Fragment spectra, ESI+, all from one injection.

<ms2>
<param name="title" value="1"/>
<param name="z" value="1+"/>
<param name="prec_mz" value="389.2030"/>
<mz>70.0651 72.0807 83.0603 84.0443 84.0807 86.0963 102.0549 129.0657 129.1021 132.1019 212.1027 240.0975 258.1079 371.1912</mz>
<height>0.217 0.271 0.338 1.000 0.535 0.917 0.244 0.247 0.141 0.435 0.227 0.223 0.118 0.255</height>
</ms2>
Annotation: C16H29N4O7+; most likely C16H28N4O7 as [M+H]+. No structure assigned. Likely class: Carboxylic acids and derivatives. Retention 3.2 min.
Candidates for C16H28N4O7 [M+H]+, with the chance of each: Gln-Glu-Leu, CC(C)CC(NC(=O)C(CCC(=O)O)NC(=O)C(N)CCC(N)=O)C(=O)O 34% | Gln-Glu-Ile, CCC(C)C(NC(=O)C(CCC(=O)O)NC(=O)C(N)CCC(N)=O)C(=O)O 9% | Glu-Gln-Leu, CC(C)CC(NC(=O)C(CCC(N)=O)NC(=O)C(N)CCC(=O)O)C(=O)O 8% | other 49%
Assigned peaks: 70.0651 C4H8N+ | 72.0807 C4H10N+ | 83.0603 C4H7N2+ | 84.0443 C4H6NO+ | 84.0807 C5H10N+ | 86.0963 C5H12N+ | 102.0549 C4H8NO2+ | 129.0657 C5H9N2O2+ | 129.1021 C6H13N2O+ | 132.1019 C6H14NO2+ | 212.1027 C9H14N3O3+ | 240.0975 C10H14N3O4+ | 258.1079 C10H16N3O5+ | 371.1912 C16H27N4O6+ (loss of H2O)

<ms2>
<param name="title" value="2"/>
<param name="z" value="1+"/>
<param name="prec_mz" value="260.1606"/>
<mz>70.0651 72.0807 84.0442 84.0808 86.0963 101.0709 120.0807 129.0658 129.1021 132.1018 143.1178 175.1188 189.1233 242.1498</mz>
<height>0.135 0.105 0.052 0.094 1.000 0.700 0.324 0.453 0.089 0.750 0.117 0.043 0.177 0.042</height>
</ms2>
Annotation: C11H22N3O4+; most likely C11H21N3O4 as [M+H]+. No structure assigned. Likely class: Carboxylic acids and derivatives. Retention 3.2 min.
Assigned peaks: 70.0651 C4H8N+ | 72.0807 C4H10N+ | 84.0442 C4H6NO+ | 84.0808 C5H10N+ | 86.0963 C5H12N+ | 101.0709 C4H9N2O+ | 120.0807 C8H10N+ | 129.0658 C5H9N2O2+ | 129.1021 C6H13N2O+ | 132.1018 C6H14NO2+ | 143.1178 C7H15N2O+ | 189.1233 C8H17N2O3+ (loss of C3H5NO) | 242.1498 C11H20N3O3+ (loss of H2O)

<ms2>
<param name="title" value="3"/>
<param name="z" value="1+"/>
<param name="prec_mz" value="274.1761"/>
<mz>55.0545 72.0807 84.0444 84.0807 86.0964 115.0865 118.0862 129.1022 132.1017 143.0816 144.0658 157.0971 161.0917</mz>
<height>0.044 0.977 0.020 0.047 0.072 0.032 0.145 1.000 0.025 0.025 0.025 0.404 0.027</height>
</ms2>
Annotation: C12H24N3O4+; most likely C12H23N3O4 as [M+H]+. No structure assigned. Retention 3.2 min.
Candidates for C12H23N3O4 [M+H]+, with the chance of each: Gly-Val-Val, CC(C)C(NC(=O)C(NC(=O)CN)C(C)C)C(=O)O 45% | Val-Gly-Val, CC(C)C(N)C(=O)NCC(=O)NC(C(=O)O)C(C)C 5% | other 50%
Assigned peaks: 55.0545 C4H7+ | 72.0807 C4H10N+ | 84.0807 C5H10N+ | 86.0964 C5H12N+ | 118.0862 C5H12NO2+ | 129.1022 C6H13N2O+ | 157.0971 C7H13N2O2+

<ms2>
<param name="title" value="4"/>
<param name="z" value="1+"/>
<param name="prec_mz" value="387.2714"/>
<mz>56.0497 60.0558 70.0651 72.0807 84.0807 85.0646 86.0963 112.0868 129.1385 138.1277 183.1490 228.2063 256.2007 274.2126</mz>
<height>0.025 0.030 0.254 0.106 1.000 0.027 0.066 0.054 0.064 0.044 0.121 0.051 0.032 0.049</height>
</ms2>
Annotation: Ion formula probably C17H35N6O4+. Retention 3.2 min.
Assigned peaks: 70.0651 C4H8N+ | 72.0807 C4H10N+ | 84.0807 C5H10N+ | 86.0963 C5H12N+ | 112.0868 C5H10N3+ | 129.1385 C7H17N2+ | 138.1277 C9H16N+ | 183.1490 C10H19N2O+ | 228.2063 C12H26N3O+ | 274.2126 C13H28N3O3+

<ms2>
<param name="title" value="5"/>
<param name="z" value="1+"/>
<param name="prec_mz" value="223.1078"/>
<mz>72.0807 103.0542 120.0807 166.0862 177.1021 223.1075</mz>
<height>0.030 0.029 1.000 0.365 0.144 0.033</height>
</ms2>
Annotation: C11H14N2O3, seen as [M+H]+. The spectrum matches Glycyl-L-phenylalanine, NCC(=O)NC(Cc1ccccc1)C(=O)O (MSI level 2). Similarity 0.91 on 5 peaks. Retention 3.2 min.
Assigned peaks: 103.0542 C8H7+ | 120.0807 C8H10N+ phenylalanine immonium | 166.0862 C9H12NO2+ from *NC(Cc1ccccc1)C(=O)O | 177.1021 C10H13N2O+ (loss of CH2O2) | 223.1075 C11H15N2O3+ precursor

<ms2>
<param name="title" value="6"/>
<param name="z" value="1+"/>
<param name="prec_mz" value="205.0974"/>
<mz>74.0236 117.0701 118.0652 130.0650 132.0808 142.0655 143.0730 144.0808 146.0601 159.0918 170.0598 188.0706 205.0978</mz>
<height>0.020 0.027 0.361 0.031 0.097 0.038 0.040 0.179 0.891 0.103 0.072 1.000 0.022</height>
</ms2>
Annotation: Putatively Tryptophan (C11H12N2O2, [M+H]+): NC(Cc1c[nH]c2ccccc12)C(=O)O. Belongs to Organoheterocyclic compounds > Indoles and derivatives. Retention 3.2 min.
Assigned peaks: 74.0236 C2H4NO2+ | 117.0701 C9H9+ (loss of C2H4N2O2) | 118.0652 C8H8N+ from *c1c[nH]c2ccccc12 | 130.0650 C9H8N+ indolylmethyl (quinolinium) | 132.0808 C9H10N+ from *Cc1c[nH]c2ccccc12 | 142.0655 C10H8N+ (loss of CH5NO2) | 144.0808 C10H10N+ (loss of CH3NO2) | 146.0601 C9H8NO+ (loss of C2H5NO) | 159.0918 C10H11N2+ tryptophan immonium | 170.0598 C11H8NO+ (loss of H2O + NH3) | 188.0706 C11H10NO2+ (loss of NH3) | 205.0978 C11H13N2O2+ precursor

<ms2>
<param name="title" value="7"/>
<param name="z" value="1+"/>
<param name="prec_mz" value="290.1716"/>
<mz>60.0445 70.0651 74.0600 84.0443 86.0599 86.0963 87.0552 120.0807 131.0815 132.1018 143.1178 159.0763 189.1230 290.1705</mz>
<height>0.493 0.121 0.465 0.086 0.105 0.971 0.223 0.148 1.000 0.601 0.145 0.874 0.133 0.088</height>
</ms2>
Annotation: C12H24N3O5+; most likely C12H23N3O5 as [M+H]+. No structure assigned. Likely class: Carboxylic acids and derivatives. Retention 3.2 min.
Candidates for C12H23N3O5 [M+H]+, with the chance of each: Thr-Gly-Leu, CC(C)CC(NC(=O)CNC(=O)C(N)C(C)O)C(=O)O 29% | Thr-Gly-Ile, CCC(C)C(NC(=O)CNC(=O)C(N)C(C)O)C(=O)O 13% | other 58%
Assigned peaks: 60.0445 C2H6NO+ | 70.0651 C4H8N+ | 74.0600 C3H8NO+ | 84.0443 C4H6NO+ | 86.0599 C4H8NO+ | 86.0963 C5H12N+ | 87.0552 C3H7N2O+ | 120.0807 C8H10N+ | 131.0815 C5H11N2O2+ | 132.1018 C6H14NO2+ | 143.1178 C7H15N2O+ | 159.0763 C6H11N2O3+ | 189.1230 C8H17N2O3+ | 290.1705 C12H24N3O5+ precursor

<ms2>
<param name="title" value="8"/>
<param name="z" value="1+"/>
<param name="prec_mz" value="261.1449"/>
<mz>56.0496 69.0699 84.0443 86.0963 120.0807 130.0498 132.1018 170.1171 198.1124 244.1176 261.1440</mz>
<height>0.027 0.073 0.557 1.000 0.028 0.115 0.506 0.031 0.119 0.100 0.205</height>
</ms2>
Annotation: Neutral formula C11H20N2O5 ([M+H]+); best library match gamma-Glutamylleucine, SMILES CC(C)CC(NC(=O)CCC(N)C(=O)O)C(=O)O. No standard was run, so an isomer is possible. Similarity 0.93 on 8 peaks. Retention 3.3 min.
Assigned peaks: 56.0496 C3H6N+ | 84.0443 C4H6NO+ | 86.0963 C5H12N+ | 130.0498 C5H8NO3+ | 132.1018 C6H14NO2+ | 170.1171 C9H16NO2+ (loss of C2H5NO3) | 198.1124 C10H16NO3+ (loss of CH5NO2) | 244.1176 C11H18NO5+ (loss of NH3) | 261.1440 C11H21N2O5+ precursor

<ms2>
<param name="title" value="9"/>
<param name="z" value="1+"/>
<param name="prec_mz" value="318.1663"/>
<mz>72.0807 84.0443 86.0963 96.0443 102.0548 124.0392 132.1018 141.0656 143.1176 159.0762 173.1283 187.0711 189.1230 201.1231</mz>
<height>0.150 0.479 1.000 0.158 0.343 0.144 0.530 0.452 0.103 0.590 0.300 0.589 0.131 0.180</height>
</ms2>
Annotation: C13H24N3O6+; most likely C13H23N3O6 as [M+H]+. No structure assigned. Likely class: Carboxylic acids and derivatives. Retention 3.3 min.
Candidates for C13H23N3O6 [M+H]+, with the chance of each: Glu-Gly-Leu, CC(C)CC(NC(=O)CNC(=O)C(N)CCC(=O)O)C(=O)O 16% | Glu-Gly-Ile, CCC(C)C(NC(=O)CNC(=O)C(N)CCC(=O)O)C(=O)O 8% | other 76%
Assigned peaks: 72.0807 C4H10N+ | 84.0443 C4H6NO+ | 86.0963 C5H12N+ | 96.0443 C5H6NO+ | 102.0548 C4H8NO2+ | 124.0392 C6H6NO2+ | 132.1018 C6H14NO2+ | 141.0656 C6H9N2O2+ | 143.1176 C7H15N2O+ | 159.0762 C6H11N2O3+ | 173.1283 C8H17N2O2+ | 187.0711 C7H11N2O4+ | 189.1230 C8H17N2O3+ | 201.1231 C9H17N2O3+

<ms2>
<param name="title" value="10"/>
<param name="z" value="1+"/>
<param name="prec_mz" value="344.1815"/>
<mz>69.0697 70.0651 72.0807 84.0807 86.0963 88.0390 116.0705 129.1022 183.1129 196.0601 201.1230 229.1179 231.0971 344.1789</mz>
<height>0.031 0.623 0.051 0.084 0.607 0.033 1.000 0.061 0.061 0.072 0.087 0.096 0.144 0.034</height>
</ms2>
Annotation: C15H26N3O6+; most likely C15H25N3O6 as [M+H]+. No structure assigned. Likely class: Polypeptides. Retention 3.3 min.
Candidates for C15H25N3O6 [M+H]+, with the chance of each: Ile-Asp-Pro, CCC(C)C(N)C(=O)NC(CC(=O)O)C(=O)N1CCCC1C(=O)O 49% | Leu-Asp-Pro, CC(C)CC(N)C(=O)NC(CC(=O)O)C(=O)N1CCCC1C(=O)O 11% | other 40%
Assigned peaks: 70.0651 C4H8N+ | 72.0807 C4H10N+ | 84.0807 C5H10N+ | 86.0963 C5H12N+ | 116.0705 C5H10NO2+ | 129.1022 C6H13N2O+ | 183.1129 C9H15N2O2+ | 196.0601 C9H10NO4+ | 201.1230 C9H17N2O3+ | 229.1179 C10H17N2O4+ | 231.0971 C9H15N2O5+ | 344.1789 C15H26N3O6+ precursor

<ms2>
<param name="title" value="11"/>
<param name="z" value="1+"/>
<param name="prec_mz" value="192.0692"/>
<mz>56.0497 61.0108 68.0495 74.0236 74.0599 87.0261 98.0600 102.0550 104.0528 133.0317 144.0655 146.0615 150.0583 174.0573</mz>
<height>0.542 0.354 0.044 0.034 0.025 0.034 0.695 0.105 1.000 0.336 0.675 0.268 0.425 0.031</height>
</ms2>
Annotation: [M+H]+ of N-acetyl-dl-methionine (C7H13NO3S); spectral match. CSCCC(N=C(C)O)C(=O)O The spectrum does not separate it from CCCC(=O)NC(CS)C(=O)O. Compound class: Organic acids and derivatives > Carboxylic acids and derivatives. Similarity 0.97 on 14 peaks. Retention 3.3 min.
Assigned peaks: 56.0497 C3H6N+ | 61.0108 C2H5S+ | 68.0495 C4H6N+ | 74.0236 C2H4NO2+ | 74.0599 C3H8NO+ | 87.0261 C4H7S+ | 98.0600 C5H8NO+ (loss of C2H6O2S) | 102.0550 C4H8NO2+ (loss of C3H6OS) | 104.0528 C4H10NS+ (loss of C3H4O3) | 133.0317 C5H9O2S+ (loss of C2H5NO) | 144.0655 C6H10NO3+ (loss of CH4S) | 150.0583 C5H12NO2S+ (loss of C2H2O) | 174.0573 C7H12NO2S+ (loss of H2O)

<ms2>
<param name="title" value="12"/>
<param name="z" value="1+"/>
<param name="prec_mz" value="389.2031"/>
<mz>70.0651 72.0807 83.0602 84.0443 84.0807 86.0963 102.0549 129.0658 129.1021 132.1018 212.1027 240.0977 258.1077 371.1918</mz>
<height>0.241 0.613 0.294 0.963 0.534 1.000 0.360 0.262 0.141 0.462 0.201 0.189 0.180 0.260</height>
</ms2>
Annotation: C16H29N4O7+; most likely C16H28N4O7 as [M+H]+. No structure assigned. Retention 3.3 min.
Assigned peaks: 70.0651 C4H8N+ | 72.0807 C4H10N+ | 83.0602 C4H7N2+ | 84.0443 C4H6NO+ | 84.0807 C5H10N+ | 86.0963 C5H12N+ | 102.0549 C4H8NO2+ | 129.0658 C5H9N2O2+ | 129.1021 C6H13N2O+ | 132.1018 C6H14NO2+ | 212.1027 C9H14N3O3+ | 240.0977 C10H14N3O4+ | 258.1077 C10H16N3O5+ | 371.1918 C16H27N4O6+ (loss of H2O)

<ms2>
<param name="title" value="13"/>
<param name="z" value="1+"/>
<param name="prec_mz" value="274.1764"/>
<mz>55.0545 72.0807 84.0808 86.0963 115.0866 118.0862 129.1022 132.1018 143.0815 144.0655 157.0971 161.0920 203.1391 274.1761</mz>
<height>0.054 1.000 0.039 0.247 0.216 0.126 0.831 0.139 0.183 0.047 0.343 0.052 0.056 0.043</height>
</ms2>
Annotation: C12H24N3O4+; most likely C12H23N3O4 as [M+H]+. No structure assigned. Retention 3.3 min.
Candidates for C12H23N3O4 [M+H]+, with the chance of each: Val-Gly-Val, CC(C)C(N)C(=O)NCC(=O)NC(C(=O)O)C(C)C 39% | Gly-Val-Val, CC(C)C(NC(=O)C(NC(=O)CN)C(C)C)C(=O)O 4% | other 57%
Assigned peaks: 55.0545 C4H7+ | 72.0807 C4H10N+ | 86.0963 C5H12N+ | 115.0866 C5H11N2O+ | 118.0862 C5H12NO2+ | 129.1022 C6H13N2O+ | 132.1018 C6H14NO2+ | 143.0815 C6H11N2O2+ | 144.0655 C6H10NO3+ | 157.0971 C7H13N2O2+ | 161.0920 C6H13N2O3+ | 203.1391 C9H19N2O3+ (loss of C3H5NO) | 274.1761 C12H24N3O4+ precursor

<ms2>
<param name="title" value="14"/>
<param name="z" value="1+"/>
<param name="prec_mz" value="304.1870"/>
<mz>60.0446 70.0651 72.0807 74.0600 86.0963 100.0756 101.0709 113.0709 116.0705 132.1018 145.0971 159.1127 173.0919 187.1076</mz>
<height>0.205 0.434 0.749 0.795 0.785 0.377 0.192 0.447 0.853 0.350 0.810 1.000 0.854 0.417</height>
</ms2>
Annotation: C13H26N3O5+; most likely C13H25N3O5 as [M+H]+. No structure assigned. Likely class: Polypeptides. Retention 3.3 min.
Candidates for C13H25N3O5 [M+H]+, with the chance of each: Thr-Ala-Ile, CCC(C)C(NC(=O)C(C)NC(=O)C(N)C(C)O)C(=O)O 26% | Thr-Ala-Leu, CC(C)CC(NC(=O)C(C)NC(=O)C(N)C(C)O)C(=O)O 9% | other 65%
Assigned peaks: 60.0446 C2H6NO+ | 70.0651 C4H8N+ | 72.0807 C4H10N+ | 74.0600 C3H8NO+ | 86.0963 C5H12N+ | 100.0756 C5H10NO+ | 101.0709 C4H9N2O+ | 113.0709 C5H9N2O+ | 116.0705 C5H10NO2+ | 132.1018 C6H14NO2+ | 145.0971 C6H13N2O2+ | 159.1127 C7H15N2O2+ | 173.0919 C7H13N2O3+ | 187.1076 C8H15N2O3+

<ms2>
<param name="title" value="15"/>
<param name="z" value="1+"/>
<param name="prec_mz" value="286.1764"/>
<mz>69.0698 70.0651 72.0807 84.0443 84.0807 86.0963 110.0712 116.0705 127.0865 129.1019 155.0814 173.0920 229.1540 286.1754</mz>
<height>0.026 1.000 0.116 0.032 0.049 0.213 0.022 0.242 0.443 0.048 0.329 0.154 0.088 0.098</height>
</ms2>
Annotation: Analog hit: diprotin A | CCC(C)C(N)C(=O)N1CCCC1C(=O)NC(C(=O)O)C(C)CC | [M+H]+ | delta -56.0626 | -C4H8. (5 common, 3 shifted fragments) Ion C13H24N3O4+, neutral C13H23N3O4. The scaffold is a hypothesis. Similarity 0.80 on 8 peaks. Retention 3.3 min.
Assigned peaks: 70.0651 C4H8N+ | 72.0807 C4H10N+ | 84.0443 C4H6NO+ | 84.0807 C5H10N+ | 86.0963 C5H12N+ | 116.0705 C5H10NO2+ | 127.0865 C6H11N2O+ | 129.1019 C6H13N2O+ | 155.0814 C7H11N2O2+ | 173.0920 C7H13N2O3+ | 229.1540 C11H21N2O3+ (loss of C2H3NO) | 286.1754 C13H24N3O4+ precursor

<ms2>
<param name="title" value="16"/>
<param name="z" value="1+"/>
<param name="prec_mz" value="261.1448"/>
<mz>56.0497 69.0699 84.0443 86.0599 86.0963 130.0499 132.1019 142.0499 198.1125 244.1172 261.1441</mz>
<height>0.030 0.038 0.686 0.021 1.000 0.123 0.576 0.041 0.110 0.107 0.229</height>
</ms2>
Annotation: Neutral formula C11H20N2O5 ([M+H]+); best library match gamma-Glutamylleucine, SMILES C(CC(C)C)(NC(=O)CCC(N)C(=O)O)C(=O)O. No standard was run, so an isomer is possible. Retention 3.3 min.
Assigned peaks: 56.0497 C3H6N+ | 84.0443 C4H6NO+ | 86.0599 C4H8NO+ | 86.0963 C5H12N+ | 130.0499 C5H8NO3+ | 132.1019 C6H14NO2+ | 142.0499 C6H8NO3+ | 198.1125 C10H16NO3+ (loss of CH5NO2) | 244.1172 C11H18NO5+ (loss of NH3) | 261.1441 C11H21N2O5+ precursor

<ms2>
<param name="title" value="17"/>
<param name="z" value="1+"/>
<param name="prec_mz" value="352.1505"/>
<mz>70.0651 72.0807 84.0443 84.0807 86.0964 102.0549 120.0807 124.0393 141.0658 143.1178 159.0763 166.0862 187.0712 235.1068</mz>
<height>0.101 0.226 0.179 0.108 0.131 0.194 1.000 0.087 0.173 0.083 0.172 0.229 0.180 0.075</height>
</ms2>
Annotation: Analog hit: Glu-Val-Phe | CC(C)C(NC(=O)C(N)CCC(=O)O)C(=O)NC(Cc1ccccc1)C(=O)O | [M+H]+ | delta -42.0470 | -C3H6. 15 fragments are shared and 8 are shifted. Formula C16H21N3O6, [M+H]+. The link is tentative. Retention 3.3 min.
Assigned peaks: 70.0651 C4H8N+ | 72.0807 C4H10N+ | 84.0443 C4H6NO+ | 84.0807 C5H10N+ | 86.0964 C5H12N+ | 102.0549 C4H8NO2+ | 120.0807 C8H10N+ | 124.0393 C6H6NO2+ | 141.0658 C6H9N2O2+ | 143.1178 C7H15N2O+ | 159.0763 C6H11N2O3+ | 166.0862 C9H12NO2+ | 187.0712 C7H11N2O4+

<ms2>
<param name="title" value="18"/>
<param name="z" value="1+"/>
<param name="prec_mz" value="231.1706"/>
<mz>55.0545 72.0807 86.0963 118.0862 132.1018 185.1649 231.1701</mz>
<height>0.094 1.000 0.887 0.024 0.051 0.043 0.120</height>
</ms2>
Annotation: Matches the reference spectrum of ValylIsoleucine. Formula C11H22N2O3, ion [M+H]+, structure CCC(C)C(NC(=O)C(N)C(C)C)C(=O)O. Isomers are not excluded. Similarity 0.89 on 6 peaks. Retention 3.3 min.
Assigned peaks: 55.0545 C4H7+ | 72.0807 C4H10N+ | 86.0963 C5H12N+ | 132.1018 C6H14NO2+ (loss of C5H9NO) | 185.1649 C10H21N2O+ (loss of CH2O2) | 231.1701 C11H23N2O3+ precursor

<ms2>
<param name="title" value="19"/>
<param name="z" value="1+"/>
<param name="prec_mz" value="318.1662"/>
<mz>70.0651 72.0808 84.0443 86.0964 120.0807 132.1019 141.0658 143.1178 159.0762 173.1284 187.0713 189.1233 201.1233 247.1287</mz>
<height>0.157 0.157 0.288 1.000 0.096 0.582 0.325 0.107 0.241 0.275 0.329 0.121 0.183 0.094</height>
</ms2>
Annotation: C13H24N3O6+; most likely C13H23N3O6 as [M+H]+. No structure assigned. Retention 3.3 min.
Candidates for C13H23N3O6 [M+H]+, with the chance of each: Glu-Gly-Ile, CCC(C)C(NC(=O)CNC(=O)C(N)CCC(=O)O)C(=O)O 9% | Glu-Gly-Leu, CC(C)CC(NC(=O)CNC(=O)C(N)CCC(=O)O)C(=O)O 4% | Gly-Glu-Ile, CCC(C)C(NC(=O)C(CCC(=O)O)NC(=O)CN)C(=O)O 4% | Gly-Glu-Leu, CC(C)CC(NC(=O)C(CCC(=O)O)NC(=O)CN)C(=O)O 3% | other 80%
Assigned peaks: 70.0651 C4H8N+ | 72.0808 C4H10N+ | 84.0443 C4H6NO+ | 86.0964 C5H12N+ | 120.0807 C8H10N+ | 132.1019 C6H14NO2+ | 141.0658 C6H9N2O2+ | 143.1178 C7H15N2O+ | 159.0762 C6H11N2O3+ | 173.1284 C8H17N2O2+ | 187.0713 C7H11N2O4+ | 189.1233 C8H17N2O3+ | 201.1233 C9H17N2O3+ | 247.1287 C10H19N2O5+ (loss of C3H5NO)

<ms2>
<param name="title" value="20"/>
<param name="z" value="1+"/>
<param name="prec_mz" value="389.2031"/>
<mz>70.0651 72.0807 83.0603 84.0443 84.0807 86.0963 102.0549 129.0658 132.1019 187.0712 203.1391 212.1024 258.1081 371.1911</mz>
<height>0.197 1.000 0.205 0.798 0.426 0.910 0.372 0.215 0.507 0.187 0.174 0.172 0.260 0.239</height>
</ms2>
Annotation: C16H29N4O7+; most likely C16H28N4O7 as [M+H]+. No structure assigned. Retention 3.3 min.
Assigned peaks: 70.0651 C4H8N+ | 72.0807 C4H10N+ | 83.0603 C4H7N2+ | 84.0443 C4H6NO+ | 84.0807 C5H10N+ | 86.0963 C5H12N+ | 102.0549 C4H8NO2+ | 129.0658 C5H9N2O2+ | 132.1019 C6H14NO2+ | 187.0712 C7H11N2O4+ | 203.1391 C9H19N2O3+ | 212.1024 C9H14N3O3+ | 258.1081 C10H16N3O5+ | 371.1911 C16H27N4O6+ (loss of H2O)

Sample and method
Organism or sample type: Mus musculus
Mass spectrometer: Q Exactive
Title: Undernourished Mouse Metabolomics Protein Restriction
